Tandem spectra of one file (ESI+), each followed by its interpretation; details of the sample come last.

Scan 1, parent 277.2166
57.0704[18] C4H9+
67.0546[28] C5H7+
79.0546[19] C6H7+
81.0701[26] C6H9+
93.0700[36] C7H9+
95.0857[26] C7H11+
107.0855[35] C8H11+
109.1012[15] C8H13+
121.1011[30] C9H13+
133.1013[15] C10H13+
135.1167[55] C10H15+
149.1332[24] C11H17+
259.2066[15] C18H27O+ loss of H2O
277.2162[100] C18H29O2+ precursor
Interpretation: Ion formula C18H29O2+; adduct and structure open. Confidence 1.00. tR 4.9 min.

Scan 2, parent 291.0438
58.9955[8] C2H3S+
81.0702[6]
86.9901[13] C3H3OS+
105.0005[6] C3H5O2S+
119.0857[8]
132.0445[7] C8H6NO+
149.0964[5]
187.0499[21] C10H7N2O2+
204.0114[29] C10H6NO2S+ loss of C3H5NO2
217.0425[11] C11H9N2OS+ loss of C2H2O3
245.0381[45] C12H9N2O2S+ loss of CH2O2
245.1905[6]
273.1850[11]
291.0434[100] C13H11N2O4S+ precursor
Interpretation: Ion C13H11N2O4S+, likely [M+H]+ of C13H10N2O4S; structure open. Confidence 0.87. tR 4.4 min.

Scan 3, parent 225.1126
57.0703[3]
71.0857[3]
81.0337[22] C5H5O+
81.0703[4] C6H9+
95.0856[3]
109.0285[4] C6H5O2+
121.0644[4] C8H9O+
123.0441[70] C7H7O2+
123.0795[3]
151.1124[3]
155.0343[3]
179.1067[100] C11H15O2+ loss of CH2O2
180.1102[6]
225.1123[28] C12H17O4+ precursor
Interpretation: Ion C12H17O4+, likely [M+H]+ of C12H16O4; structure open. Confidence 0.98. tR 4.5 min.

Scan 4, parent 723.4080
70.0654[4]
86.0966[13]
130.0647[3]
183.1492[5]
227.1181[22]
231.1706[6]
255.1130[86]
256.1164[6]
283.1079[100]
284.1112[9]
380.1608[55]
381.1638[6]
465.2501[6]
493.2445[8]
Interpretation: No annotation. tR 4.7 min.

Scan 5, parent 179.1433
67.0546[9] C5H7+
79.0543[8] C6H7+
81.0701[20] C6H9+ loss of C6H10O
91.0543[8] C7H7+ loss of C5H12O
93.0700[15] C7H9+ loss of C5H10O
95.0857[25] C7H11+ loss of C5H8O
105.0698[13] C8H9+ loss of C4H10O
107.0855[9] C8H11+ loss of C4H8O
119.0856[34] C9H11+ loss of C3H8O
121.1012[17] C9H13+ loss of C3H6O
133.1013[17] C10H13+ loss of C2H6O
135.1170[19] C10H15+ loss of C2H4O
161.1326[64] C12H17+ loss of H2O
179.1432[100] C12H19O+ precursor
Interpretation: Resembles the [M+H-2H2O]+ spectrum of 10-Hydroxydecanoic acid (O=C(O)CCCCCCCCCO, m/z 153.1274); the precursor differs by +C2H2. Ion formula C12H19O+. Probably C2H2 more (two carbons and a double bond); the site is not known. Treat the relationship as a lead only. tR 4.5 min.

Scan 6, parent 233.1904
55.0547[13] C4H7+
62.9820[21]
81.0702[11] C6H9+
95.0855[12] C7H11+
119.0857[11] C9H11+
121.1008[20] C9H13+
133.1013[14] C10H13+
135.1170[13] C10H15+ loss of C6H10O
145.1010[12] C11H13+ loss of C5H12O
149.0961[36] C10H13O+ loss of C6H12
161.1323[13] C12H17+ loss of C4H8O
163.1118[12] C11H15O+ loss of C5H10
215.1794[31] C16H23+ loss of H2O
233.1901[100] C16H25O+ precursor
Interpretation: Ion formula C16H25O+; adduct and structure open. Confidence 1.00. tR 4.7 min.

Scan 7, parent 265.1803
81.0700[5] C6H9+
95.0854[7] C7H11+
107.0854[6] C8H11+
121.1010[8] C9H13+
123.0465[5]
136.1495[5]
145.1013[14] C11H13+
149.0970[9] C10H13O+
159.1172[9] C12H15+
179.9360[6]
205.1586[90] C14H21O+ loss of C2H4O2
219.1744[15] C15H23O+ loss of CH2O2
247.1694[31] C16H23O2+ loss of H2O
265.1798[100] C16H25O3+ precursor
Interpretation: Ion formula C16H25O3+; adduct and structure open. Confidence 1.00. tR 4.5 min.

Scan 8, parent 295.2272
55.0548[37] C4H7+
67.0546[53] C5H7+
69.0703[40] C5H9+
81.0701[60] C6H9+
83.0857[49] C6H11+
93.0700[55] C7H9+
95.0856[72] C7H11+
107.0855[35] C8H11+
109.0649[46] C7H9O+
109.1013[33] C8H13+
111.0807[49] C7H11O+
121.1012[36] C9H13+
277.2163[100] C18H29O2+ loss of H2O
295.2274[68] C18H31O3+ precursor
Interpretation: Ion formula C18H31O3+; adduct and structure open. Confidence 1.00. tR 4.4 min.

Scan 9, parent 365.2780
54.9900[5]
63.0571[5]
91.8677[7]
126.0526[58] C4H9NNaO2+
228.8166[6]
240.2322[25] C15H30NO+
250.2034[7]
262.2137[50] C15H29NNaO+
266.1355[20]
307.1896[7]
307.2714[64] C17H36N2NaO+ loss of C2H2O2
308.2727[6]
318.3261[6]
365.2768[100] C19H38N2NaO3+ precursor
Interpretation: [M+Na]+ of C19H38N2O3: Lauramidopropyl betaine, CCCCCCCCCCCC(=O)NCCC[N+](C)(C)CC(=O)[O-], or an isomer much like it. Class: Carboxylic acids and derivatives. Confidence 0.91. tR 4.9 min.
Chance of each structure for C19H38N2O3 [M+Na]+: Lauramidopropyl betaine, CCCCCCCCCCCC(=O)NCCC[N+](C)(C)CC(=O)[O-] (0.91) | something else (0.09)

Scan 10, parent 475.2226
70.0655[100] C4H8N+
72.0811[18] C4H10N+
91.8678[8]
104.0532[4] C4H10NS+
120.0805[5] C8H10N+
150.0586[12] C5H12NO2S+
199.1078[44] C9H15N2O3+
201.1232[8] C9H17N2O3+
227.1028[72] C10H15N2O4+
228.1042[4]
249.1271[13]
326.1717[14] C15H24N3O5+
457.2111[4] C20H33N4O6S+ loss of H2O
475.2262[5] C20H35N4O7S+ precursor
Interpretation: Ion C20H35N4O7S+, likely [M+H]+ of C20H34N4O7S; structure open. Class: Polypeptides. Confidence 0.98. tR 4.4 min.
Chance of each structure for C20H34N4O7S [M+H]+: CSCCC(NC(=O)C(NC(=O)C(CCC(=O)O)NC(=O)C1CCCN1)C(C)C)C(=O)O (in silico) (0.21) | something else (0.79)

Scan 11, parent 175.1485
81.0700[7] C6H9+ loss of C7H10
91.0543[12] C7H7+ loss of C6H12
93.0702[15] C7H9+ loss of C6H10
95.0857[9] C7H11+ loss of C6H8
105.0700[23] C8H9+ loss of C5H10
119.0855[54] C9H11+ loss of C4H8
133.1010[46] C10H13+ loss of C3H6
147.1173[20] C11H15+ loss of C2H4
175.1483[100] C13H19+ precursor
Interpretation: Ion formula C13H19+; adduct and structure open. Possibly formed in the source. Confidence 1.00. tR 4.8 min.

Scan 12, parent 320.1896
55.0547[18] C4H7+
69.0702[24] C5H9+
81.0701[22] C6H9+
83.0857[48] C6H11+
97.0650[16] C6H9O+
97.1012[44] C7H13+
107.0855[34] C8H11+
111.0804[17] C7H11O+
121.1015[16] C9H13+
163.1481[100] C12H19+
171.1205[23] C10H19S+
181.1587[88] C12H21O+
199.1693[17] C12H23O2+
303.1633[39] C15H27O4S+ loss of NH3
Interpretation: Ion formula C15H30NO4S+; adduct and structure open. Class: Carboxylic acids and derivatives. Confidence 1.00. tR 4.6 min.

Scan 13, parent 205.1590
81.0700[15] C6H9+
93.0698[12] C7H9+
95.0858[10] C7H11+
107.0856[13] C8H11+ loss of C6H10O
113.9640[18]
119.0858[12] C9H11+ loss of C5H10O
121.1010[20] C9H13+ loss of C5H8O
131.0858[11] C10H11+ loss of C4H10O
135.0806[13] C9H11O+ loss of C5H10
145.1012[16] C11H13+ loss of C3H8O
149.0959[13] C10H13O+ loss of C4H8
161.1325[10] C12H17+ loss of C2H4O
187.1481[34] C14H19+ loss of H2O
205.1590[100] C14H21O+ precursor
Interpretation: Ion formula C14H21O+; adduct and structure open. Confidence 1.00. tR 4.6 min.

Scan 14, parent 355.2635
81.0701[6] C6H9+
93.0699[8] C7H9+
95.0856[8] C7H11+
105.0699[9] C8H9+
107.0855[8] C8H11+
133.1011[7] C10H13+
145.1012[11] C11H13+
147.1166[7] C11H15+
159.1168[10] C12H15+
199.1480[7] C15H19+
213.1634[11] C16H21+
227.1792[7] C17H23+
245.1533[10] C16H21O2+
355.2634[100] C24H35O2+ precursor
Interpretation: Ion formula C24H35O2+; adduct and structure open. Class: Steroids and steroid derivatives. Confidence 1.00. tR 5.0 min.

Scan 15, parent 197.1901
55.0547[10] C4H7+
57.0704[30] C4H9+
67.0547[25] C5H7+
69.0703[18] C5H9+
71.0495[75] C4H7O+
71.0859[39] C5H11+
81.0701[38] C6H9+
83.0858[9] C6H11+
85.1013[27] C6H13+
95.0856[48] C7H11+
97.1013[11] C7H13+
109.1014[20] C8H13+ loss of C5H12O
123.1170[8] C9H15+ loss of C4H10O
197.1902[100] C13H25O+ precursor
Interpretation: Ion formula C13H25O+; adduct and structure open. Confidence 1.00. tR 4.9 min.

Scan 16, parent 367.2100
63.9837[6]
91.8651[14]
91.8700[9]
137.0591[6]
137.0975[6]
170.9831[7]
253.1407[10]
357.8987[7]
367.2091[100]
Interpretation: No annotation. tR 4.4 min.

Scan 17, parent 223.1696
71.0859[100] C5H11+
79.0545[17] C6H7+
81.0700[8] C6H9+
93.0700[15] C7H9+
99.0805[96] C6H11O+
107.0856[21] C8H11+
109.0649[13] C7H9O+
121.1012[10] C9H13+
135.0805[15] C9H11O+ loss of C5H12O
149.0962[16] C10H13O+ loss of C4H10O
163.1483[10] C12H19+ loss of C2H4O2
187.1485[14] C14H19+ loss of 2 H2O
205.1589[37] C14H21O+ loss of H2O
223.1694[21] C14H23O2+ precursor
Interpretation: Ion formula C14H23O2+; adduct and structure open. Confidence 0.99. tR 4.4 min.

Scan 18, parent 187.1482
81.0701[5] C6H9+
91.0541[5] C7H7+ loss of C7H12
91.8669[6]
93.0699[6] C7H9+ loss of C7H10
105.0699[7] C8H9+ loss of C6H10
117.0697[8] C9H9+ loss of C5H10
118.0648[4]
119.0855[11] C9H11+ loss of C5H8
131.0856[29] C10H11+ loss of C4H8
133.1011[4] C10H13+ loss of C4H6
145.1011[41] C11H13+ loss of C3H6
146.0599[12]
159.1168[17] C12H15+ loss of C2H4
187.1482[100] C14H19+ precursor
Interpretation: Ion formula C14H19+; adduct and structure open. Confidence 1.00. tR 4.6 min.

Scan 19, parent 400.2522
67.0547[9] C5H7+
81.0700[14] C6H9+
88.0395[13] C3H6NO2+
95.0855[11] C7H11+
109.1013[7] C8H13+
111.0265[12] C6H7S+
181.1045[51] C11H17S+
275.1827[8] C18H27S+
293.1931[34] C18H29OS+
296.2592[12] C18H34NO2+
311.2044[15] C18H31O2S+ loss of C3H7NO2
354.2463[9] C20H36NO2S+ loss of CH2O2
382.2408[18] C21H36NO3S+ loss of H2O
400.2519[100] C21H38NO4S+ precursor
Interpretation: Ion formula probably C21H38NO4S+. Confidence 0.66. tR 4.6 min.

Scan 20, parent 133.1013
51.0315[5]
71.9299[7]
82.9283[6]
91.0544[38] C7H7+ loss of C3H6
98.0076[7]
99.0033[7]
103.1329[5]
104.9091[5]
105.0699[89] C8H9+ loss of C2H4
119.0860[6] C9H11+ loss of CH2
131.0854[7]
133.1011[100] C10H13+ precursor
Interpretation: Ion formula C10H13+; adduct and structure open. Confidence 1.00. tR 4.8 min.

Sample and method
Source: Pseudomonas psychrophila
MS platform: Q Exactive
Preparation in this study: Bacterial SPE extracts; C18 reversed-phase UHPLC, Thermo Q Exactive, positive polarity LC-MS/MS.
Method: C18 RP, positive, Q Exactive
Data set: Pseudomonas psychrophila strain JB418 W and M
Keywords: bacteria, cheese culture
